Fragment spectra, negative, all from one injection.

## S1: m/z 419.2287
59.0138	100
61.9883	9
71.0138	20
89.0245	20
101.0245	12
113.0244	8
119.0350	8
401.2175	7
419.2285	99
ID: Ion formula probably C20H35O9-. Confidence 0.86. Collision energy 27.5.
Peak formulas, by exact mass: 59.0138 C2H3O2-; 71.0138 C3H3O2-; 89.0245 C3H5O3-; 101.0245 C4H5O3-; 113.0244 C5H5O3-; 119.0350 C4H7O4-; 419.2285 C20H35O9- precursor

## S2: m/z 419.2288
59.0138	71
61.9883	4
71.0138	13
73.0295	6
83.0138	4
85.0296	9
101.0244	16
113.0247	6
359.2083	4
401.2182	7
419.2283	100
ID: C20H35O9-; most likely C20H36O9 as [M-H]-. No structure assigned. Likely class: Fatty Acyls. Confidence 0.95. Collision energy 27.5.
Peak formulas, by exact mass: 59.0138 C2H3O2-; 71.0138 C3H3O2-; 73.0295 C3H5O2-; 83.0138 C4H3O2-; 85.0296 C4H5O2-; 101.0244 C4H5O3-; 113.0247 C5H5O3-; 359.2083 C18H31O7- (loss of C2H4O2); 401.2182 C20H33O8- (loss of H2O); 419.2283 C20H35O9- precursor

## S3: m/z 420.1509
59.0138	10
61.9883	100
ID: Level 4: C17H26NO11-. Collision energy 27.5.
Peak formulas, by exact mass: 59.0138 C2H3O2-

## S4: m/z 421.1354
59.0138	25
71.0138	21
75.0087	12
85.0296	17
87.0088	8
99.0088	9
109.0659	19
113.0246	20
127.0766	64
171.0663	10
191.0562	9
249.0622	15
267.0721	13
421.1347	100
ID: C17H25O12-; most likely C17H26O12 as [M-H]-. No structure assigned. Confidence 0.99. Collision energy 27.5.
Peak formulas, by exact mass: 59.0138 C2H3O2-; 71.0138 C3H3O2-; 75.0087 C2H3O3-; 85.0296 C4H5O2-; 87.0088 C3H3O3-; 99.0088 C4H3O3-; 109.0659 C7H9O-; 113.0246 C5H5O3-; 127.0766 C7H11O2-; 171.0663 C8H11O4-; 191.0562 C7H11O6-; 249.0622 C9H13O8-; 267.0721 C9H15O9-; 421.1347 C17H25O12- precursor

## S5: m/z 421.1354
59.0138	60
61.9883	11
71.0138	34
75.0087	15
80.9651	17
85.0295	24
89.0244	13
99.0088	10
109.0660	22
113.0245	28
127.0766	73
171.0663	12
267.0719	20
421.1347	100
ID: The ion is C17H25O12-. Confidence 1.00. Collision energy 27.5.
Peak formulas, by exact mass: 59.0138 C2H3O2-; 71.0138 C3H3O2-; 75.0087 C2H3O3-; 85.0295 C4H5O2-; 89.0244 C3H5O3-; 99.0088 C4H3O3-; 109.0660 C7H9O-; 113.0245 C5H5O3-; 127.0766 C7H11O2-; 171.0663 C8H11O4-; 421.1347 C17H25O12- precursor

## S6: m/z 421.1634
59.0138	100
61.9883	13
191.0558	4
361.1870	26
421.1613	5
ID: Not annotated. Collision energy 27.5.

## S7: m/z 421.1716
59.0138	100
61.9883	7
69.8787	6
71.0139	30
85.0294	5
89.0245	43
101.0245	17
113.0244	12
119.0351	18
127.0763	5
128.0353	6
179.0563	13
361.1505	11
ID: The ion is C18H29O11-. Confidence 1.00. Collision energy 27.5.
Peak formulas, by exact mass: 59.0138 C2H3O2-; 71.0139 C3H3O2-; 85.0294 C4H5O2-; 89.0245 C3H5O3-; 101.0245 C4H5O3-; 113.0244 C5H5O3-; 119.0351 C4H7O4-; 127.0763 C7H11O2-; 179.0563 C6H11O6-; 361.1505 C16H25O9- (loss of C2H4O2)

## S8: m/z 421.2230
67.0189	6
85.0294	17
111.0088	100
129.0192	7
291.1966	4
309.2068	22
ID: The ion is C23H33O7-. Confidence 0.99. Collision energy 27.5.
Peak formulas, by exact mass: 67.0189 C4H3O-; 85.0294 C4H5O2-; 111.0088 C5H3O3-; 129.0192 C5H5O4-; 291.1966 C18H27O3-

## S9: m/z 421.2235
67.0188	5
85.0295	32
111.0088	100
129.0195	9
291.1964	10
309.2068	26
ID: The ion is C23H33O7-. Confidence 0.99. Collision energy 27.5.
Peak formulas, by exact mass: 67.0188 C4H3O-; 85.0295 C4H5O2-; 111.0088 C5H3O3-; 129.0195 C5H5O4-; 291.1964 C18H27O3-

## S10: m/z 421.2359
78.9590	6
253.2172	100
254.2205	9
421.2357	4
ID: C20H38O7P-; most likely C20H39O7P as [M-H]-. No structure assigned. Likely class: Glycerophospholipids. Confidence 0.97. Collision energy 27.5.
Peak formulas, by exact mass: 78.9590 O3P-; 253.2172 C16H29O2-; 421.2357 C20H38O7P- precursor
Chance of each structure for C20H39O7P [M-H]-: 0.17 CCCCCCC=CCCCCCCCC(=O)OCC(O)COP(=O)(O)OC (in silico); 0.04 CCCCCCC=CCCCCCCCC(=O)OC(CO)COP(=O)(O)OC (in silico); 0.79 not listed

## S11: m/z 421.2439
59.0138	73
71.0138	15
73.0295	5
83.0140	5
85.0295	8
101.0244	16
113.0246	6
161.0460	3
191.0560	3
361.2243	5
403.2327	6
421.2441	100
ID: C20H37O9-; most likely C20H38O9 as [M-H]-. No structure assigned. Likely class: Fatty Acyls. Confidence 0.97. Collision energy 27.5.
Peak formulas, by exact mass: 59.0138 C2H3O2-; 71.0138 C3H3O2-; 73.0295 C3H5O2-; 83.0140 C4H3O2-; 85.0295 C4H5O2-; 101.0244 C4H5O3-; 113.0246 C5H5O3-; 161.0460 C6H9O5-; 191.0560 C7H11O6-; 361.2243 C18H33O7- (loss of C2H4O2); 421.2441 C20H37O9- precursor

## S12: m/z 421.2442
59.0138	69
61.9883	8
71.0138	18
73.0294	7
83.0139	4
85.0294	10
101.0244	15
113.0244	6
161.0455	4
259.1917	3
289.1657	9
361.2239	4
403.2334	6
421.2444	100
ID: The ion is C20H37O9-. Likely class: Fatty Acyls. Confidence 1.00. Collision energy 27.5.
Peak formulas, by exact mass: 59.0138 C2H3O2-; 71.0138 C3H3O2-; 73.0294 C3H5O2-; 83.0139 C4H3O2-; 85.0294 C4H5O2-; 101.0244 C4H5O3-; 113.0244 C5H5O3-; 161.0455 C6H9O5-; 259.1917 C14H27O4-; 289.1657 C14H25O6-; 361.2239 C18H33O7- (loss of C2H4O2); 421.2444 C20H37O9- precursor

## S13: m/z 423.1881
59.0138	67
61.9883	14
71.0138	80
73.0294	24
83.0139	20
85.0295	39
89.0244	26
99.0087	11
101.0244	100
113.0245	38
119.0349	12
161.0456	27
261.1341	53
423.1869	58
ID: The ion is C18H31O11-. Confidence 0.96. Collision energy 27.5.
Peak formulas, by exact mass: 59.0138 C2H3O2-; 71.0138 C3H3O2-; 73.0294 C3H5O2-; 83.0139 C4H3O2-; 85.0295 C4H5O2-; 89.0244 C3H5O3-; 99.0087 C4H3O3-; 101.0244 C4H5O3-; 113.0245 C5H5O3-; 119.0349 C4H7O4-; 161.0456 C6H9O5-; 423.1869 C18H31O11- precursor

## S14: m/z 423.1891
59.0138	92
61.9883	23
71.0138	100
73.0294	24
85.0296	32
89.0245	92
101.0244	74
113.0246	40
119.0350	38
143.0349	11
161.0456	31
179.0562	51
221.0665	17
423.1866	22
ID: The ion is C18H31O11-. Confidence 0.96. Collision energy 27.5.
Peak formulas, by exact mass: 59.0138 C2H3O2-; 71.0138 C3H3O2-; 73.0294 C3H5O2-; 85.0296 C4H5O2-; 89.0245 C3H5O3-; 101.0244 C4H5O3-; 113.0246 C5H5O3-; 119.0350 C4H7O4-; 143.0349 C6H7O4-; 161.0456 C6H9O5-; 179.0562 C6H11O6-; 221.0665 C8H13O7-; 423.1866 C18H31O11- precursor

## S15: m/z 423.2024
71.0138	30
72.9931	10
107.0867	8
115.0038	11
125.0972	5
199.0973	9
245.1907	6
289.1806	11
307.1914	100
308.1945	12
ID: C22H31O8-; most likely C22H32O8 as [M-H]-. No structure assigned. Confidence 0.96. Collision energy 27.5.
Peak formulas, by exact mass: 71.0138 C3H3O2-; 72.9931 C2HO3-; 107.0867 C8H11-; 115.0038 C4H3O4-; 125.0972 C8H13O-; 199.0973 C10H15O4-; 307.1914 C18H27O4-

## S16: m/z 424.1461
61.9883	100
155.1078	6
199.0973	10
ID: Not annotated. Collision energy 27.5.

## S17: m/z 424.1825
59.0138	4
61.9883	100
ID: The ion is C17H30NO11-. Confidence 0.98. Collision energy 27.5.
Peak formulas, by exact mass: 59.0138 C2H3O2-

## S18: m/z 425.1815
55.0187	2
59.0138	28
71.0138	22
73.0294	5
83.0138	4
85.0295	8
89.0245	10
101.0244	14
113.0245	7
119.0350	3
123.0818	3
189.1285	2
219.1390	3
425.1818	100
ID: C21H29O9-; most likely C21H30O9 as [M-H]-. No structure assigned. Confidence 0.96. Collision energy 27.5.
Peak formulas, by exact mass: 55.0187 C3H3O-; 59.0138 C2H3O2-; 71.0138 C3H3O2-; 73.0294 C3H5O2-; 83.0138 C4H3O2-; 85.0295 C4H5O2-; 89.0245 C3H5O3-; 101.0244 C4H5O3-; 113.0245 C5H5O3-; 119.0350 C4H7O4-; 123.0818 C8H11O-; 189.1285 C13H17O-; 219.1390 C14H19O2-; 425.1818 C21H29O9- precursor

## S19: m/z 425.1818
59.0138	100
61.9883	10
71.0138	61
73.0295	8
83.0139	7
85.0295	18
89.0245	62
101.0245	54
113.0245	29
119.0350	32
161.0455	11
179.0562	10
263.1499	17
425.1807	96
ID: The ion is C21H29O9-. Confidence 1.00. Collision energy 27.5.
Peak formulas, by exact mass: 59.0138 C2H3O2-; 71.0138 C3H3O2-; 73.0295 C3H5O2-; 83.0139 C4H3O2-; 85.0295 C4H5O2-; 89.0245 C3H5O3-; 101.0245 C4H5O3-; 113.0245 C5H5O3-; 119.0350 C4H7O4-; 161.0455 C6H9O5-; 179.0562 C6H11O6-; 263.1499 C12H23O6-; 425.1807 C21H29O9- precursor

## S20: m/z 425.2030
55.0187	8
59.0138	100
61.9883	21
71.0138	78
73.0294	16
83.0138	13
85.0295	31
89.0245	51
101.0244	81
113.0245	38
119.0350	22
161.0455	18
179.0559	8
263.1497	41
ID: The ion is C18H33O11-. Confidence 1.00. Collision energy 27.5.
Peak formulas, by exact mass: 55.0187 C3H3O-; 59.0138 C2H3O2-; 71.0138 C3H3O2-; 73.0294 C3H5O2-; 83.0138 C4H3O2-; 85.0295 C4H5O2-; 89.0245 C3H5O3-; 101.0244 C4H5O3-; 113.0245 C5H5O3-; 119.0350 C4H7O4-; 161.0455 C6H9O5-; 179.0559 C6H11O6-

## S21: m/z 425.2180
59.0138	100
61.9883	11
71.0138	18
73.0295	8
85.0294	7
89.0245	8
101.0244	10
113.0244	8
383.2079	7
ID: Ion formula probably C22H33O8-. Confidence 0.63. Collision energy 27.5.
Peak formulas, by exact mass: 59.0138 C2H3O2-; 71.0138 C3H3O2-; 73.0295 C3H5O2-; 85.0294 C4H5O2-; 89.0245 C3H5O3-; 101.0244 C4H5O3-; 113.0244 C5H5O3-; 383.2079 C20H31O7- (loss of C2H2O)

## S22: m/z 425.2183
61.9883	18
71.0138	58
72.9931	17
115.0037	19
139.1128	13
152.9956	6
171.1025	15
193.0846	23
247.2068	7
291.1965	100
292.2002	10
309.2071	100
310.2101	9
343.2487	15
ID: The ion is C22H33O8-. Confidence 0.95. Collision energy 27.5.
Peak formulas, by exact mass: 71.0138 C3H3O2-; 72.9931 C2HO3-; 115.0037 C4H3O4-; 139.1128 C9H15O-; 171.1025 C9H15O3-; 247.2068 C17H27O-; 291.1965 C18H27O3-; 309.2071 C18H29O4-

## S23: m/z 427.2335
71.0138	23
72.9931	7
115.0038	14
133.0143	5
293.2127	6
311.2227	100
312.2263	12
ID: C22H35O8-; most likely C22H36O8 as [M-H]-. No structure assigned. Confidence 0.95. Collision energy 27.5.
Peak formulas, by exact mass: 71.0138 C3H3O2-; 72.9931 C2HO3-; 115.0038 C4H3O4-; 133.0143 C4H5O5-; 293.2127 C18H29O3-; 311.2227 C18H31O4-

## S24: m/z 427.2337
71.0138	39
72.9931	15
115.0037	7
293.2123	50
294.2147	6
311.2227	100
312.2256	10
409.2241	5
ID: C22H35O8-; most likely C22H36O8 as [M-H]-. No structure assigned. Confidence 0.95. Collision energy 27.5.
Peak formulas, by exact mass: 71.0138 C3H3O2-; 72.9931 C2HO3-; 115.0037 C4H3O4-; 293.2123 C18H29O3-; 311.2227 C18H31O4-; 409.2241 C22H33O7- (loss of H2O)

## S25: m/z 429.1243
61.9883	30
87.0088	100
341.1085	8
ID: The ion is C15H25O14-. Confidence 0.99. Collision energy 27.5.
Peak formulas, by exact mass: 87.0088 C3H3O3-

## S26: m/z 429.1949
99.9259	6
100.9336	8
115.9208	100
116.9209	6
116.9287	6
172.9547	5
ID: Unknown. Collision energy 27.5.

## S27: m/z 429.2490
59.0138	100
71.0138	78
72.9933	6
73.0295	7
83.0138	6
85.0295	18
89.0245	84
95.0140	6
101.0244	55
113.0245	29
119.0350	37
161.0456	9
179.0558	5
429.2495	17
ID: C22H37O8-; most likely C22H38O8 as [M-H]-. No structure assigned. Confidence 0.95. Collision energy 27.5.
Peak formulas, by exact mass: 59.0138 C2H3O2-; 71.0138 C3H3O2-; 72.9933 C2HO3-; 73.0295 C3H5O2-; 83.0138 C4H3O2-; 85.0295 C4H5O2-; 89.0245 C3H5O3-; 95.0140 C5H3O2-; 101.0244 C4H5O3-; 113.0245 C5H5O3-; 119.0350 C4H7O4-; 161.0456 C6H9O5-; 179.0558 C6H11O6-; 429.2495 C22H37O8- precursor

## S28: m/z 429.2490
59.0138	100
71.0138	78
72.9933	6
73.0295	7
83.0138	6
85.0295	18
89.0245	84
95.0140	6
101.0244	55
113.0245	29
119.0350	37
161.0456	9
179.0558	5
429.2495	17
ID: C22H37O8-; most likely C22H38O8 as [M-H]-. No structure assigned. Confidence 0.95. Collision energy 27.5.
Peak formulas, by exact mass: 59.0138 C2H3O2-; 71.0138 C3H3O2-; 72.9933 C2HO3-; 73.0295 C3H5O2-; 83.0138 C4H3O2-; 85.0295 C4H5O2-; 89.0245 C3H5O3-; 95.0140 C5H3O2-; 101.0244 C4H5O3-; 113.0245 C5H5O3-; 119.0350 C4H7O4-; 161.0456 C6H9O5-; 179.0558 C6H11O6-; 429.2495 C22H37O8- precursor

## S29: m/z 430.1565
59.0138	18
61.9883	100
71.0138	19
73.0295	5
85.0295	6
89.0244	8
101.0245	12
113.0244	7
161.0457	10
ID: The ion is best explained as C15H28NO13-. Collision energy 27.5.
Peak formulas, by exact mass: 59.0138 C2H3O2-; 71.0138 C3H3O2-; 73.0295 C3H5O2-; 85.0295 C4H5O2-; 89.0244 C3H5O3-; 101.0245 C4H5O3-; 113.0244 C5H5O3-; 161.0457 C6H9O5-

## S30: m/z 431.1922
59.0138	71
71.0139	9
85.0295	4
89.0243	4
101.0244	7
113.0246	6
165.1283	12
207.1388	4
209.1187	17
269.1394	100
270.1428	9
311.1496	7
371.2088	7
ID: C20H31O10-; most likely C20H32O10 as [M-H]-. No structure assigned. Confidence 0.99. Collision energy 27.5.
Peak formulas, by exact mass: 59.0138 C2H3O2-; 71.0139 C3H3O2-; 85.0295 C4H5O2-; 89.0243 C3H5O3-; 101.0244 C4H5O3-; 113.0246 C5H5O3-; 165.1283 C11H17O-; 207.1388 C13H19O2-; 209.1187 C12H17O3-; 269.1394 C14H21O5-

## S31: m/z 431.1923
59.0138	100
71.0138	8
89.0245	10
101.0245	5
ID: The ion is C20H31O10-. Confidence 1.00. Collision energy 27.5.
Peak formulas, by exact mass: 59.0138 C2H3O2-; 71.0138 C3H3O2-; 89.0245 C3H5O3-; 101.0245 C4H5O3-

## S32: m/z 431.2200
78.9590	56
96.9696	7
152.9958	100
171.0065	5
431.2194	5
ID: Lipid LPA 18:3 (C21H37O7P, [M-H]-); chains and positions are not fixed. Confidence 0.97. Collision energy 27.5.
Peak formulas, by exact mass: 78.9590 O3P-; 96.9696 H2O4P-; 152.9958 C3H6O5P-; 171.0065 C3H8O6P-; 431.2194 C21H36O7P- precursor

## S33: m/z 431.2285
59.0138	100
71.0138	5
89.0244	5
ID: The ion is C21H35O9-. Confidence 1.00. Collision energy 27.5.
Peak formulas, by exact mass: 59.0138 C2H3O2-; 71.0138 C3H3O2-; 89.0244 C3H5O3-

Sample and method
Study organism: Lycium chinense
MS platform: Q Exactive
Study: Reference metabolome of Lycium chinense, several tissues, redundant spectra removed
